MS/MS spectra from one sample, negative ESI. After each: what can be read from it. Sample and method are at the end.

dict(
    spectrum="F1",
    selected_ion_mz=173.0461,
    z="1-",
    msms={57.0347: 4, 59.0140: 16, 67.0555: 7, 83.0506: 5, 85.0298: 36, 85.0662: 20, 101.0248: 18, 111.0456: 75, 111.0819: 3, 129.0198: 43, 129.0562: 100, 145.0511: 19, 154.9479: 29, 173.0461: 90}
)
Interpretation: Ion formula C7H9O5-; adduct and structure open. Retention 2.0 min. Collision energy 30.
Assigned peaks: m/z 173.0461 C7H9O5- precursor | m/z 145.0511 C6H9O4- loss of CO | m/z 129.0562 C6H9O3- loss of CO2 | m/z 129.0198 C5H5O4- loss of C2H4O | m/z 111.0456 C6H7O2- loss of CH2O3 | m/z 101.0248 C4H5O3- loss of C3H4O2 | m/z 85.0662 C5H9O- loss of C2O4 | m/z 85.0298 C4H5O2- loss of C3H4O3 | m/z 83.0506 C5H7O- loss of C2H2O4 | m/z 67.0555 C5H7- | m/z 59.0140 C2H3O2-

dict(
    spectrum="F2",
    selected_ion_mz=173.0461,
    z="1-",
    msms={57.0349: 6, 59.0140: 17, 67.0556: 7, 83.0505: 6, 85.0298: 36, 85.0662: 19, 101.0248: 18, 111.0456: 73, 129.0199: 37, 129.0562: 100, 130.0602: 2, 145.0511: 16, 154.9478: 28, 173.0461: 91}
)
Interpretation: Ion formula C7H9O5-; adduct and structure open. Retention 1.9 min. Collision energy 30.
Assigned peaks: m/z 173.0461 C7H9O5- precursor | m/z 145.0511 C6H9O4- loss of CO | m/z 129.0562 C6H9O3- loss of CO2 | m/z 129.0199 C5H5O4- loss of C2H4O | m/z 111.0456 C6H7O2- loss of CH2O3 | m/z 101.0248 C4H5O3- loss of C3H4O2 | m/z 85.0662 C5H9O- loss of C2O4 | m/z 85.0298 C4H5O2- loss of C3H4O3 | m/z 83.0505 C5H7O- loss of C2H2O4 | m/z 67.0556 C5H7- | m/z 59.0140 C2H3O2- | m/z 57.0349 C3H5O-

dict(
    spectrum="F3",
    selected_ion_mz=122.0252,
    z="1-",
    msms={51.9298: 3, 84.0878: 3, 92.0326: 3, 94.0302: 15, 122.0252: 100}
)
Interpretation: Ion C6H4NO2-, likely [M-H]- of C6H5NO2; structure open. Retention 2.0 min. Collision energy 30.
Assigned peaks: m/z 122.0252 C6H4NO2- precursor | m/z 94.0302 C5H4NO- loss of CO

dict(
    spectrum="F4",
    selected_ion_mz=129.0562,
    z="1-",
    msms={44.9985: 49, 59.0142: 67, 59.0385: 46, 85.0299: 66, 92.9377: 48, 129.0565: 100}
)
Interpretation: Ion formula C6H9O3-; adduct and structure open. Retention 2.1 min. Collision energy 30.
Assigned peaks: m/z 129.0565 C6H9O3- precursor | m/z 85.0299 C4H5O2- loss of C2H4O | m/z 59.0142 C2H3O2- loss of C4H6O | m/z 44.9985 CHO2- loss of C5H8O

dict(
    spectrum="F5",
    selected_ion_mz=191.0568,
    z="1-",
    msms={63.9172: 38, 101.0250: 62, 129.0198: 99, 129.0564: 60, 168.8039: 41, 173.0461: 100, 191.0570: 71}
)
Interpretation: Ion formula C7H11O6-; adduct and structure open. Retention 1.9 min. Collision energy 30.
Assigned peaks: m/z 191.0570 C7H11O6- precursor | m/z 173.0461 C7H9O5- loss of H2O | m/z 129.0564 C6H9O3- loss of CH2O3 | m/z 129.0198 C5H5O4- loss of C2H6O2 | m/z 101.0250 C4H5O3- loss of C3H6O3

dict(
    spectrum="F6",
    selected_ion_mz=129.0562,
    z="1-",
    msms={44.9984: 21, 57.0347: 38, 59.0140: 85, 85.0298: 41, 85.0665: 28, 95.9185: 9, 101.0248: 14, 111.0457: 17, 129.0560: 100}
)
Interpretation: Ion formula C6H9O3-; adduct and structure open. Retention 1.9 min. Collision energy 30.
Assigned peaks: m/z 129.0560 C6H9O3- precursor | m/z 111.0457 C6H7O2- loss of H2O | m/z 101.0248 C4H5O3- loss of C2H4 | m/z 85.0665 C5H9O- loss of CO2 | m/z 85.0298 C4H5O2- loss of C2H4O | m/z 59.0140 C2H3O2- loss of C4H6O | m/z 57.0347 C3H5O- loss of C3H4O2 | m/z 44.9984 CHO2- loss of C5H8O

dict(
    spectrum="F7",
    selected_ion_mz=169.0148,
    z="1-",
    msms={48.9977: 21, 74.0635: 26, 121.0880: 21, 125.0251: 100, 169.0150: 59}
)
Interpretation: Ion formula C7H5O5-; adduct and structure open. Retention 1.8 min. Collision energy 30.
Assigned peaks: m/z 169.0150 C7H5O5- precursor | m/z 125.0251 C6H5O3- loss of CO2

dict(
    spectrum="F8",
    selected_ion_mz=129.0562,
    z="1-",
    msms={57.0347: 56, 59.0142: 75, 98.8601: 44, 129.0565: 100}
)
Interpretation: Ion formula C6H9O3-; adduct and structure open. Retention 1.9 min. Collision energy 30.
Assigned peaks: m/z 129.0565 C6H9O3- precursor | m/z 59.0142 C2H3O2- loss of C4H6O | m/z 57.0347 C3H5O- loss of C3H4O2

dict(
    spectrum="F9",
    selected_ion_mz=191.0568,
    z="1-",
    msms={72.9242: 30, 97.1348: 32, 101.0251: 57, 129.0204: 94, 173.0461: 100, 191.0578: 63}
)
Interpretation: Ion formula C7H11O6-; adduct and structure open. Retention 1.8 min. Collision energy 30.
Assigned peaks: m/z 191.0578 C7H11O6- precursor | m/z 173.0461 C7H9O5- loss of H2O | m/z 129.0204 C5H5O4- loss of C2H6O2 | m/z 101.0251 C4H5O3- loss of C3H6O3

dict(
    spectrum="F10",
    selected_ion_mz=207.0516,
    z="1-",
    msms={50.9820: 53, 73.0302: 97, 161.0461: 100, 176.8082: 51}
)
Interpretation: Ion formula C7H11O7-; adduct and structure open. Retention 1.9 min. Collision energy 30.
Assigned peaks: m/z 161.0461 C6H9O5- loss of CH2O2 | m/z 73.0302 C3H5O2-

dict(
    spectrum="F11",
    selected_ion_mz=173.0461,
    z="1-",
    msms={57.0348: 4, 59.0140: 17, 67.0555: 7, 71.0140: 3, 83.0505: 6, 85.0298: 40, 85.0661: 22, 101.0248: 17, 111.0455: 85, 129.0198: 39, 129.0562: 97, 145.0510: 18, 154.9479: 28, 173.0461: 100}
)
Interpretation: Ion formula C7H9O5-; adduct and structure open. Retention 2.1 min. Collision energy 30.
Assigned peaks: m/z 173.0461 C7H9O5- precursor | m/z 145.0510 C6H9O4- loss of CO | m/z 129.0562 C6H9O3- loss of CO2 | m/z 129.0198 C5H5O4- loss of C2H4O | m/z 111.0455 C6H7O2- loss of CH2O3 | m/z 101.0248 C4H5O3- loss of C3H4O2 | m/z 85.0661 C5H9O- loss of C2O4 | m/z 85.0298 C4H5O2- loss of C3H4O3 | m/z 83.0505 C5H7O- loss of C2H2O4 | m/z 67.0555 C5H7- | m/z 59.0140 C2H3O2- | m/z 57.0348 C3H5O-

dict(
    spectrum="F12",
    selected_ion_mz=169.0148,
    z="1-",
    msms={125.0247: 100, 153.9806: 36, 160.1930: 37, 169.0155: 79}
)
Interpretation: Ion formula C7H5O5-; adduct and structure open. Retention 2.1 min. Collision energy 30.
Assigned peaks: m/z 169.0155 C7H5O5- precursor | m/z 125.0247 C6H5O3- loss of CO2

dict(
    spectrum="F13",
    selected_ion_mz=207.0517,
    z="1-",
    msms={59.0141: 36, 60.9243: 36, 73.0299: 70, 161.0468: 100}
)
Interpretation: Ion formula C7H11O7-; adduct and structure open. Retention 1.8 min. Collision energy 30.
Assigned peaks: m/z 161.0468 C6H9O5- loss of CH2O2 | m/z 73.0299 C3H5O2- | m/z 59.0141 C2H3O2-

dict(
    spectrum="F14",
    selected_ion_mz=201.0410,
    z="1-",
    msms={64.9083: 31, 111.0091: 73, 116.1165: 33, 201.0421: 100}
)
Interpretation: Ion formula C8H9O6-; adduct and structure open. Retention 2.0 min. Collision energy 30.
Assigned peaks: m/z 201.0421 C8H9O6- precursor | m/z 111.0091 C5H3O3- loss of C3H6O3
Candidates for C8H10O6 [M-H]-, with the chance of each: 0.15 6,9-dihydroxy-2,3,6,9-tetrahydro-1,4-dioxecine-5,10-dione, O=C1OCCOC(=O)C(O)C=CC1O | 0.05 Ethyl aconitate, CCOC(=O)C=C(CC(=O)O)C(=O)O | 0.04 2-[2-(2-ethoxy-2-oxoethyl)-3-oxooxiran-2-yl]acetic acid, CCOC(=O)CC1(CC(=O)O)OC1=O | 0.76 none of these

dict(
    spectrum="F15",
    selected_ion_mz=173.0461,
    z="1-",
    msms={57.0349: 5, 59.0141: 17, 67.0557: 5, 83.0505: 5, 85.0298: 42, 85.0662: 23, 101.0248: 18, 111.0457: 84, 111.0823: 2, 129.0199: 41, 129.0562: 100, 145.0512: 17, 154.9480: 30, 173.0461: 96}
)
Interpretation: Ion formula C7H9O5-; adduct and structure open. Retention 2.0 min. Collision energy 30.
Assigned peaks: m/z 173.0461 C7H9O5- precursor | m/z 145.0512 C6H9O4- loss of CO | m/z 129.0562 C6H9O3- loss of CO2 | m/z 129.0199 C5H5O4- loss of C2H4O | m/z 111.0457 C6H7O2- loss of CH2O3 | m/z 101.0248 C4H5O3- loss of C3H4O2 | m/z 85.0662 C5H9O- loss of C2O4 | m/z 85.0298 C4H5O2- loss of C3H4O3 | m/z 83.0505 C5H7O- loss of C2H2O4 | m/z 67.0557 C5H7- | m/z 59.0141 C2H3O2- | m/z 57.0349 C3H5O-

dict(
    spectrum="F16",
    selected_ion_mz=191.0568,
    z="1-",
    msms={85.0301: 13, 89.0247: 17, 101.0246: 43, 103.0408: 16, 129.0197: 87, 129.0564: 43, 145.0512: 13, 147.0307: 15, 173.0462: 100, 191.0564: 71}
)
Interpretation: Ion formula C7H11O6-; adduct and structure open. Retention 2.1 min. Collision energy 30.
Assigned peaks: m/z 191.0564 C7H11O6- precursor | m/z 173.0462 C7H9O5- loss of H2O | m/z 147.0307 C5H7O5- loss of C2H4O | m/z 145.0512 C6H9O4- loss of CH2O2 | m/z 129.0564 C6H9O3- loss of CH2O3 | m/z 129.0197 C5H5O4- loss of C2H6O2 | m/z 103.0408 C4H7O3- loss of C3H4O3 | m/z 101.0246 C4H5O3- loss of C3H6O3 | m/z 89.0247 C3H5O3- | m/z 85.0301 C4H5O2-

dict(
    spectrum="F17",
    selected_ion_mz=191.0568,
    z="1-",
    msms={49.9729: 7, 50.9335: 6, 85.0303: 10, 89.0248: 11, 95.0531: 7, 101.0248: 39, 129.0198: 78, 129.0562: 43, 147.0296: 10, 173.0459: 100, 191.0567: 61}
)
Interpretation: Ion formula C7H11O6-; adduct and structure open. Retention 2.0 min. Collision energy 30.
Assigned peaks: m/z 191.0567 C7H11O6- precursor | m/z 173.0459 C7H9O5- loss of H2O | m/z 147.0296 C5H7O5- loss of C2H4O | m/z 129.0562 C6H9O3- loss of CH2O3 | m/z 129.0198 C5H5O4- loss of C2H6O2 | m/z 101.0248 C4H5O3- loss of C3H6O3 | m/z 89.0248 C3H5O3- | m/z 85.0303 C4H5O2-

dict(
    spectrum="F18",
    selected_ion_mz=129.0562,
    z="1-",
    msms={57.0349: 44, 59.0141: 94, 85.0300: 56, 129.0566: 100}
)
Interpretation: Ion formula C6H9O3-; adduct and structure open. Retention 2.0 min. Collision energy 30.
Assigned peaks: m/z 129.0566 C6H9O3- precursor | m/z 85.0300 C4H5O2- loss of C2H4O | m/z 59.0141 C2H3O2- loss of C4H6O | m/z 57.0349 C3H5O- loss of C3H4O2

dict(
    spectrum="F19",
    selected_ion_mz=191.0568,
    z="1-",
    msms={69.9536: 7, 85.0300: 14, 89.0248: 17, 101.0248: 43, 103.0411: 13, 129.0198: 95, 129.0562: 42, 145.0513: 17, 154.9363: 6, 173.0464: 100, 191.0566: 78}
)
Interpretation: Ion formula C7H11O6-; adduct and structure open. Retention 2.1 min. Collision energy 30.
Assigned peaks: m/z 191.0566 C7H11O6- precursor | m/z 173.0464 C7H9O5- loss of H2O | m/z 145.0513 C6H9O4- loss of CH2O2 | m/z 129.0562 C6H9O3- loss of CH2O3 | m/z 129.0198 C5H5O4- loss of C2H6O2 | m/z 103.0411 C4H7O3- loss of C3H4O3 | m/z 101.0248 C4H5O3- loss of C3H6O3 | m/z 89.0248 C3H5O3- | m/z 85.0300 C4H5O2-

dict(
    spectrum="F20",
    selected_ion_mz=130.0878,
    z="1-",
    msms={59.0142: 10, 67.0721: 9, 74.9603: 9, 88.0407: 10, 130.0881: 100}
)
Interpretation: Ion C6H12NO2-, likely [M-H]- of C6H13NO2; structure open. Retention 1.8 min. Collision energy 30.
Assigned peaks: m/z 130.0881 C6H12NO2- precursor | m/z 88.0407 C3H6NO2- loss of C3H6 | m/z 59.0142 C2H3O2- loss of C4H9N

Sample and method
Mass spectrometer: Thermo Orbitrap Exploris 120
Sample: group: thermophile; treatment: thermophilic isolate inoculated, 55 C for 48 hours; material: sterilized milk culture; method: negative ion mode; strain: isolate FR1; chromatography: Reversed phase; ACQUITY UPLC HSS T3 (150 x 2.1mm,1.8um)
Study: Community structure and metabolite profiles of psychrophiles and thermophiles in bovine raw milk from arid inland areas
